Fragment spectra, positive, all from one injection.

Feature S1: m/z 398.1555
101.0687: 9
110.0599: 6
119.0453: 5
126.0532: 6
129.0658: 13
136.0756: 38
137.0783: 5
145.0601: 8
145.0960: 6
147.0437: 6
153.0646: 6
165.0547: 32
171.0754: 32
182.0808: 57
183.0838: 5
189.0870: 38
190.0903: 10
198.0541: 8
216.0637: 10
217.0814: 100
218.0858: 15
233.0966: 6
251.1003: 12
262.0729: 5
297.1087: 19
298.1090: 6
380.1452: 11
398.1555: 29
C17H24N3O8+; most likely C17H23N3O8 as [M+H]+. No structure assigned. Class: Polypeptides. RT 54 s.
Structure candidates for C17H23N3O8 [M+H]+, most likely first: Thr-Asp-Tyr, CC(O)C(N)C(=O)NC(CC(=O)O)C(=O)NC(Cc1ccc(O)cc1)C(=O)O 0.50; other 0.50
Peak formulas, by exact mass: 110.0599: C6H8NO+; 119.0453: C3H7N2O3+; 129.0658: C5H9N2O2+; 136.0756: C8H10NO+; 145.0601: C5H9N2O3+; 147.0437: C9H7O2+; 165.0547: C9H9O3+; 171.0754: C7H11N2O3+; 182.0808: C9H12NO3+; 189.0870: C7H13N2O4+; 198.0541: C12H8NO2+; 217.0814: C8H13N2O5+; 297.1087: C13H17N2O6+; 380.1452: C17H22N3O7+ loss of H2O; 398.1555: C17H24N3O8+ (precursor)

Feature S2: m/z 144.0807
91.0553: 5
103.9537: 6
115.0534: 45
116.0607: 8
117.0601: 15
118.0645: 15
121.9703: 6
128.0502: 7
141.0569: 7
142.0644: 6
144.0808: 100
Ion formula C10H10N+; adduct and structure open. Class: Indoles and derivatives. RT 88 s.
Peak formulas, by exact mass: 115.0534: C9H7+ loss of CH3N; 118.0645: C8H8N+ loss of C2H2; 128.0502: C9H6N+ loss of CH4; 144.0808: C10H10N+ (precursor)

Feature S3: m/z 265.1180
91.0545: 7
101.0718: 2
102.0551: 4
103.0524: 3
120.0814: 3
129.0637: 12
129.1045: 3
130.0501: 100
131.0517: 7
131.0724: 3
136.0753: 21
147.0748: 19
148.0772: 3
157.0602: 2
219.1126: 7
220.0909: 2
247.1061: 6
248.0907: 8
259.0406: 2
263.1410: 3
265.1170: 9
Putatively Phenylacetylglutamine (C13H16N2O4, [M+H]+): N=C(O)CCC(N=C(O)Cc1ccccc1)C(=O)O. RT 136 s.
Peak formulas, by exact mass: 91.0545: C7H7+ benzyl/tropylium; 101.0718: C4H9N2O+; 130.0501: C5H8NO3+ (*C(CCC(=N)O)C(=O)O); 136.0753: C8H10NO+ (*N=C(O)Cc1ccccc1); 247.1061: C13H15N2O3+ loss of H2O; 248.0907: C13H14NO4+ loss of NH3; 265.1170: C13H17N2O4+ (precursor)

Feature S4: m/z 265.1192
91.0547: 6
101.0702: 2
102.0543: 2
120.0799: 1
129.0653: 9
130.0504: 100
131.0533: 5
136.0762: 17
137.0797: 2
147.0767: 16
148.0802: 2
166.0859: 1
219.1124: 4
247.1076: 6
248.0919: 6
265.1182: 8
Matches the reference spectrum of Phenylacetylglutamine. Formula C13H16N2O4, ion [M+H]+, structure N=C(O)CCC(N=C(O)Cc1ccccc1)C(=O)O. (Carboxylic acids and derivatives). RT 164 s.
Peak formulas, by exact mass: 91.0547: C7H7+ benzyl/tropylium; 101.0702: C4H9N2O+; 129.0653: C5H9N2O2+; 130.0504: C5H8NO3+ (*C(CCC(=N)O)C(=O)O); 136.0762: C8H10NO+ (*N=C(O)Cc1ccccc1); 147.0767: C5H11N2O3+; 247.1076: C13H15N2O3+ loss of H2O; 248.0919: C13H14NO4+ loss of NH3; 265.1182: C13H17N2O4+ (precursor)

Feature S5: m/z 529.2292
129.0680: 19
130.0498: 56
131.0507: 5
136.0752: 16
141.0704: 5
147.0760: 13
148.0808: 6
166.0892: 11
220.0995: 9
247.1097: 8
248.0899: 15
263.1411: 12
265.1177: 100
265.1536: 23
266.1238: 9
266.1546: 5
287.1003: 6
Ion formula C26H33N4O8+; adduct and structure open. Class: Carboxylic acids and derivatives. RT 167 s.
Peak formulas, by exact mass: 130.0498: C5H8NO3+; 136.0752: C8H10NO+; 141.0704: C11H9+; 147.0760: C5H11N2O3+; 263.1411: C17H17N3+•; 265.1177: C13H17N2O4+; 265.1536: C14H21N2O3+

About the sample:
Sample origin: Homo sapiens
Mass spectrometer: maXis
Study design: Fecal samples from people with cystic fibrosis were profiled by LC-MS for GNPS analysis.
Material: feces
Clinical group: cystic fibrosis
Data set: CF Fecal study
Keywords: cystic fibrosis, fecal
